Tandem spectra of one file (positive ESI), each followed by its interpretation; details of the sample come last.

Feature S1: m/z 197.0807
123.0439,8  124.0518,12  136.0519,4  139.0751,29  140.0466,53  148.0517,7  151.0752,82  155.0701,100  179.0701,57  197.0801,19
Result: C10H13O4+; most likely C10H12O4 as [M+H]+. No structure assigned. Confidence 0.99. RT 4.0 min.
Peaks:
123.0439 C7H7O2+ (C3H6O2 lost)
124.0518 C7H8O2+•
139.0751 C8H11O2+ (C2H2O2 lost)
140.0466 C7H8O3+•
151.0752 C9H11O2+ (CH2O2 lost)
155.0701 C8H11O3+ (C2H2O lost)
179.0701 C10H11O3+ (H2O lost)
197.0801 precursor
Ranked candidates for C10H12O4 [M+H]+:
COc1cc(O)c(C(C)=O)cc1OC (15%)
COc1ccc(C(=O)CO)cc1OC (9%)
Xanthoxylin, COc1cc(O)c(C(C)=O)c(OC)c1 (3%)
not listed (73%)

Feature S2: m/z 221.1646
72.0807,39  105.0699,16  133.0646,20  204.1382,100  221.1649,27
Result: C13H21N2O+; most likely C13H20N2O as [M+H]+. No structure assigned. Confidence 1.00. RT 4.0 min.
Peaks:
72.0807 C4H10N+
105.0699 C8H9+
133.0646 C9H9O+ (C4H12N2 lost)
204.1382 C13H18NO+ (NH3 lost)
221.1649 precursor

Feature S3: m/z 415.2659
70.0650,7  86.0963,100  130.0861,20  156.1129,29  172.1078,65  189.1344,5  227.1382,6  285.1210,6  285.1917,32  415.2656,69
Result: C18H35N6O5+; most likely C18H34N6O5 as [M+H]+. No structure assigned. Class: Polypeptides. Confidence 0.97. RT 4.0 min.
Peaks:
70.0650 C4H8N+
86.0963 C5H12N+
130.0861 C6H12NO2+
156.1129 C7H14N3O+
172.1078 C7H14N3O2+
189.1344 C7H17N4O2+
227.1382 C11H19N2O3+
285.1917 C13H25N4O3+
415.2656 precursor

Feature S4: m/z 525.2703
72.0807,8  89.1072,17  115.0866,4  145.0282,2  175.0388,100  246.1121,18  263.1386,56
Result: Ion formula C28H37N4O6+; adduct and structure open. Confidence 0.99. RT 4.0 min.
Peaks:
72.0807 C4H10N+
89.1072 C4H13N2+
115.0866 C5H11N2O+
175.0388 C10H7O3+
246.1121 C14H16NO3+
263.1386 C14H19N2O3+

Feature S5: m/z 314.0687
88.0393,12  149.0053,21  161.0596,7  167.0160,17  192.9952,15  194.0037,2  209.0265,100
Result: C13H16NO6S+; most likely C13H15NO6S as [M+H]+. No structure assigned. Confidence 0.91. RT 4.1 min.
Peaks:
88.0393 C3H6NO2+
149.0053 C8H5OS+
161.0596 C10H9O2+
167.0160 C8H7O2S+
192.9952 C9H5O3S+
209.0265 C10H9O3S+

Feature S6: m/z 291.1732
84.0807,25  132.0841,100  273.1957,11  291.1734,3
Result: C13H27N2O3S+; most likely C13H26N2O3S as [M+H]+. No structure assigned. Confidence 0.99. RT 4.1 min.
Peaks:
84.0807 C5H10N+
132.0841 C6H14NS+
291.1734 precursor

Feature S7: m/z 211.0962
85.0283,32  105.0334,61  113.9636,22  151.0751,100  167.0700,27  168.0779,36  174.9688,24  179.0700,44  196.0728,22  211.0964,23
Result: Ion formula C11H15O4+; adduct and structure open. Confidence 1.00. RT 4.1 min.
Peaks:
85.0283 C4H5O2+
105.0334 C7H5O+
151.0751 C9H11O2+ (C2H4O2 lost)
167.0700 C9H11O3+ (C2H4O lost)
168.0779 C9H12O3+•
179.0700 C10H11O3+ (CH4O lost)
196.0728 C10H12O4+•
211.0964 precursor

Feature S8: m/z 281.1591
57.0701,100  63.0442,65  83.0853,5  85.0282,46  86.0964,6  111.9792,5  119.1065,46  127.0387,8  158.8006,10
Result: C12H25O7+; most likely C12H24O7 as [M+H]+. No structure assigned. Confidence 0.98. RT 4.2 min.
Peaks:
57.0701 C4H9+
63.0442 C2H7O2+
83.0853 C6H11+
85.0282 C4H5O2+
119.1065 C6H15O2+
127.0387 C6H7O3+
Ranked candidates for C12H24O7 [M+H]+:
2-(2-butoxyethoxy)-6-(hydroxymethyl)oxane-3,4,5-triol, CCCCOCCOC1OC(CO)C(O)C(O)C1O (in silico) (22%)
not listed (78%)

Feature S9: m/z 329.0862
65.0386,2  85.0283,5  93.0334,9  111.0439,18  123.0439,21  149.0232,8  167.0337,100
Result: Ion formula C14H17O9+; adduct and structure open. Confidence 1.00. RT 4.2 min.
Peaks:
85.0283 C4H5O2+
93.0334 C6H5O+
111.0439 C6H7O2+
123.0439 C7H7O2+
149.0232 C8H5O3+
167.0337 C8H7O4+

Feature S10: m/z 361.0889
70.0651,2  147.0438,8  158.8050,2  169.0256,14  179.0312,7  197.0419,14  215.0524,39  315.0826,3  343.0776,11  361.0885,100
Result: [M+Na]+ of 1,3,4-trihydroxy-5-[(E)-3-(4-hydroxyphenyl)prop-2-enoyl]oxycyclohexane-1-carboxylic acid (C16H18O8); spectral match. O=C(C=Cc1ccc(O)cc1)OC1CC(O)(C(=O)O)CC(O)C1O. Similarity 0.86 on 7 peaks. RT 4.4 min.
Peaks:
147.0438 C9H7O2+ coumaroyl acylium
169.0256 C9H6NaO2+
179.0312 C7H8NaO4+
197.0419 C7H10NaO5+
215.0524 C7H12NaO6+
315.0826 C15H16NaO6+ (CH2O2 lost)
343.0776 C16H16NaO7+ (H2O lost)
361.0885 precursor

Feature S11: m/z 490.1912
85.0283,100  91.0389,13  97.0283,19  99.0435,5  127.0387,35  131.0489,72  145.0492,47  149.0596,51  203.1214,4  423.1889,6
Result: C21H32NO12+; most likely C21H28O12 as [M+NH4]+. No structure assigned. Class: Cinnamic acids and derivatives. Confidence 0.99. RT 4.4 min.
Peaks:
85.0283 C4H5O2+
91.0389 C3H7O3+
97.0283 C5H5O2+
99.0435 C5H7O2+
127.0387 C6H7O3+
131.0489 C9H7O+
145.0492 C6H9O4+
149.0596 C9H9O2+
Ranked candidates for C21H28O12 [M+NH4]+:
1-O-Cinnamoyl-gentiobiose, O=C(C=Cc1ccccc1)OC1OC(COC2OC(CO)C(O)C(O)C2O)C(O)C(O)C1O (18%)
not listed (82%)

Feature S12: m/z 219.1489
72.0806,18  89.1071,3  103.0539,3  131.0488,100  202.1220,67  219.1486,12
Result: Ion formula C13H19N2O+; adduct and structure open. Confidence 1.00. RT 4.5 min.
Peaks:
72.0806 C4H10N+
131.0488 C9H7O+ (C4H12N2 lost)
202.1220 C13H16NO+ (NH3 lost)
219.1486 precursor

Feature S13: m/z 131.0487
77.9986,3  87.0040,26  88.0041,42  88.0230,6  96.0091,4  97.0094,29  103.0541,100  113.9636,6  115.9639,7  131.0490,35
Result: Ion formula C9H7O+; adduct and structure open. May be an in-source fragment. Confidence 0.98. RT 4.5 min.
Peaks:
103.0541 C8H7+ (CO lost)
131.0490 precursor

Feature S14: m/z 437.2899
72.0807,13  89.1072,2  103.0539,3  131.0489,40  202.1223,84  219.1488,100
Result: Ion formula C26H37N4O2+; adduct and structure open. Confidence 0.98. RT 4.5 min.
Peaks:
72.0807 C4H10N+
131.0489 C9H7O+
202.1223 C13H16NO+
219.1488 C13H19N2O+

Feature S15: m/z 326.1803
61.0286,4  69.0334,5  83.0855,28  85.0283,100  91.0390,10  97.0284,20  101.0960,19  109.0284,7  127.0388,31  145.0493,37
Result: C13H28NO8+; most likely C13H24O8 as [M+NH4]+. No structure assigned. Class: Fatty Acyls. Confidence 0.98. RT 4.5 min.
Peaks:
61.0286 C2H5O2+
69.0334 C4H5O+
83.0855 C6H11+
85.0283 C4H5O2+
91.0390 C3H7O3+
97.0284 C5H5O2+
101.0960 C6H13O+
109.0284 C6H5O2+
127.0388 C6H7O3+
145.0493 C6H9O4+

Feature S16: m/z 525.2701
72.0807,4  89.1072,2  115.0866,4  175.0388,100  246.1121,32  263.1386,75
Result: Ion formula C28H37N4O6+; adduct and structure open. Confidence 0.99. RT 4.6 min.
Peaks:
115.0866 C5H11N2O+
175.0388 C10H7O3+
246.1121 C14H16NO3+
263.1386 C14H19N2O3+

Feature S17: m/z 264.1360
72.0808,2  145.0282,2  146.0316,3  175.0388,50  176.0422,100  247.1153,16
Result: Unknown. RT 4.6 min.

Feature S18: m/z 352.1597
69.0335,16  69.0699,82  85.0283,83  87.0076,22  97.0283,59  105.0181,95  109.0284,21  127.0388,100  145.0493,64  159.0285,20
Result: C14H26NO9+; most likely C14H22O9 as [M+NH4]+. No structure assigned. Confidence 0.99. RT 4.6 min.
Peaks:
69.0335 C4H5O+
69.0699 C5H9+
85.0283 C4H5O2+
87.0076 C3H3O3+
97.0283 C5H5O2+
105.0181 C3H5O4+
109.0284 C6H5O2+
127.0388 C6H7O3+
145.0493 C6H9O4+
159.0285 C6H7O5+
Ranked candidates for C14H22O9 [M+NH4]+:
CC(C)=CCOC1OC(COC(=O)CC(=O)O)C(O)C(O)C1O (in silico) (10%)
C=CC(C)(C)OC1OC(COC(=O)CC(=O)O)C(O)C(O)C1O (in silico) (4%)
not listed (86%)

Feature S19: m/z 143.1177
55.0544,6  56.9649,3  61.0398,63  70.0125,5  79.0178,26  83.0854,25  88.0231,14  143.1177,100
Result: C7H15N2O+; most likely C7H14N2O as [M+H]+. No structure assigned. Confidence 0.95. RT 4.7 min.
Peaks:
55.0544 C4H7+ (C3H8N2O lost)
83.0854 C6H11+ (CH4N2O lost)
143.1177 precursor
Ranked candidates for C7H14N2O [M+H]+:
cyclohexylurea, NC(=O)NC1CCCCC1 (35%)
N-cyclohexyl-N-methylnitrous amide, CN(N=O)C1CCCCC1 (4%)
not listed (61%)

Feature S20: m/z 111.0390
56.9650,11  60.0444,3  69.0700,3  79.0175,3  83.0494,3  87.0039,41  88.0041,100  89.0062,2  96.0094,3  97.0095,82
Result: Unknown. RT 4.7 min.

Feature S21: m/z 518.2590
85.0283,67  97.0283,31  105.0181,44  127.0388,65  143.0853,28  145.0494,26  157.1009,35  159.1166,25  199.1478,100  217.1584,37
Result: C24H40NO11+; most likely C24H36O11 as [M+NH4]+. No structure assigned. Confidence 0.99. RT 4.8 min.
Peaks:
85.0283 C4H5O2+
97.0283 C5H5O2+
105.0181 C3H5O4+
127.0388 C6H7O3+
143.0853 C11H11+
145.0494 C6H9O4+
157.1009 C12H13+
159.1166 C12H15+
199.1478 C15H19+
217.1584 C15H21O+

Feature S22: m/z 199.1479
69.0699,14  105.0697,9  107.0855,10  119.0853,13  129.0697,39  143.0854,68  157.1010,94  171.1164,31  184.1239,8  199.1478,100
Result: Ion formula C15H19+; adduct and structure open. Confidence 1.00. RT 4.8 min.
Peaks:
69.0699 C5H9+
105.0697 C8H9+ (C7H10 lost)
107.0855 C8H11+ (C7H8 lost)
119.0853 C9H11+ (C6H8 lost)
129.0697 C10H9+ (C5H10 lost)
143.0854 C11H11+ (C4H8 lost)
157.1010 C12H13+ (C3H6 lost)
171.1164 C13H15+ (C2H4 lost)
199.1478 precursor

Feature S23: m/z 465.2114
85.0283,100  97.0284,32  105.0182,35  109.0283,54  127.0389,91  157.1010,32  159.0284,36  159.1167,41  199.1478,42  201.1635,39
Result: Ion formula C24H33O9+; adduct and structure open. Class: Prenol lipids. Confidence 0.99. RT 4.8 min.
Peaks:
85.0283 C4H5O2+
97.0284 C5H5O2+
105.0182 C3H5O4+
109.0283 C6H5O2+
127.0389 C6H7O3+
157.1010 C12H13+
159.0284 C6H7O5+
159.1167 C12H15+
199.1478 C15H19+
201.1635 C15H21+

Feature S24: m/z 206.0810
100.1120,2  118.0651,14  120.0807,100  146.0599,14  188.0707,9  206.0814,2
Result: Ion formula C11H12NO3+; adduct and structure open. May be an in-source fragment. Confidence 1.00. RT 4.8 min.
Peaks:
118.0651 C8H8N+ (C3H4O3 lost)
120.0807 C8H10N+ (C3H2O3 lost)
146.0599 C9H8NO+ (C2H4O2 lost)
188.0707 C11H10NO2+ (H2O lost)
206.0814 precursor

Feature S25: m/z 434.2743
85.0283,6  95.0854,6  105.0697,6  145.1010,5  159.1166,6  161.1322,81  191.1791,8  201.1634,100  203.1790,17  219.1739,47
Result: C21H40NO8+; most likely C21H36O8 as [M+NH4]+. No structure assigned. Confidence 0.96. RT 4.8 min.
Peaks:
85.0283 C4H5O2+
95.0854 C7H11+
105.0697 C8H9+
145.1010 C11H13+
159.1166 C12H15+
161.1322 C12H17+
191.1791 C14H23+
201.1634 C15H21+
203.1790 C15H23+
219.1739 C15H23O+

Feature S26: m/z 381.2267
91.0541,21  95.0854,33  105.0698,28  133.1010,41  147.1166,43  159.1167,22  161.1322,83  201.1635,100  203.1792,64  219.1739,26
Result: Ion formula C21H33O6+; adduct and structure open. Confidence 0.99. RT 4.9 min.
Peaks:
91.0541 C7H7+
95.0854 C7H11+
105.0698 C8H9+
133.1010 C10H13+
147.1166 C11H15+
159.1167 C12H15+
161.1322 C12H17+
201.1635 C15H21+
203.1792 C15H23+
219.1739 C15H23O+

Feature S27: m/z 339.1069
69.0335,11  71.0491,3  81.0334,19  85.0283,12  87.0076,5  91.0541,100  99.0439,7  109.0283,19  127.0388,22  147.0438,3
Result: Ion formula C16H19O8+; adduct and structure open. Confidence 1.00. RT 4.9 min.
Peaks:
69.0335 C4H5O+
81.0334 C5H5O+
85.0283 C4H5O2+
87.0076 C3H3O3+
91.0541 C7H7+
99.0439 C5H7O2+
109.0283 C6H5O2+
127.0388 C6H7O3+

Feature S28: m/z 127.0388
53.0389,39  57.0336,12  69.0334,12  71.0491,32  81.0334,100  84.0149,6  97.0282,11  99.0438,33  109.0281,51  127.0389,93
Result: Ion formula C6H7O3+; adduct and structure open. May be an in-source fragment. Confidence 1.00. RT 4.9 min.
Peaks:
53.0389 C4H5+ (C2H2O3 lost)
57.0336 C3H5O+ (C3H2O2 lost)
69.0334 C4H5O+ (C2H2O2 lost)
71.0491 C4H7O+ (C2O2 lost)
81.0334 C5H5O+ (CH2O2 lost)
97.0282 C5H5O2+ (CH2O lost)
99.0438 C5H7O2+ (CO lost)
109.0281 C6H5O2+ (H2O lost)
127.0389 precursor

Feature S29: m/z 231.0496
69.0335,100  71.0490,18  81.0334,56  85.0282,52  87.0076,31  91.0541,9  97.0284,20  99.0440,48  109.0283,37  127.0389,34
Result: Ion formula C9H11O7+; adduct and structure open. Confidence 0.99. RT 4.9 min.
Peaks:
69.0335 C4H5O+
71.0490 C4H7O+
81.0334 C5H5O+
85.0282 C4H5O2+
87.0076 C3H3O3+
91.0541 C7H7+
97.0284 C5H5O2+
99.0440 C5H7O2+
109.0283 C6H5O2+
127.0389 C6H7O3+

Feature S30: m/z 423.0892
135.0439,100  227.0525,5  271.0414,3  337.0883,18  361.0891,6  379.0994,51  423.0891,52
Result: C17H20NaO11+; most likely C17H20O11 as [M+Na]+. No structure assigned. Confidence 0.92. RT 5.0 min.
Peaks:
135.0439 C8H7O2+
227.0525 C8H12NaO6+
337.0883 C14H18NaO8+ (C3H2O3 lost)
361.0891 C16H18NaO8+ (CH2O3 lost)
379.0994 C16H20NaO9+ (CO2 lost)
423.0891 precursor
Ranked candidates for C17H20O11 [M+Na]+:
O=C(O)CC(=O)OCC1OC(OCc2ccc3c(c2)OCO3)C(O)C(O)C1O (in silico) (18%)
not listed (82%)

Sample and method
Organism: Nicotiana benthamiana
Acquired on: Q Exactive
Sample: genotype: transient expression of PmSPS1, KOMT1 and CYP719A26
Dataset: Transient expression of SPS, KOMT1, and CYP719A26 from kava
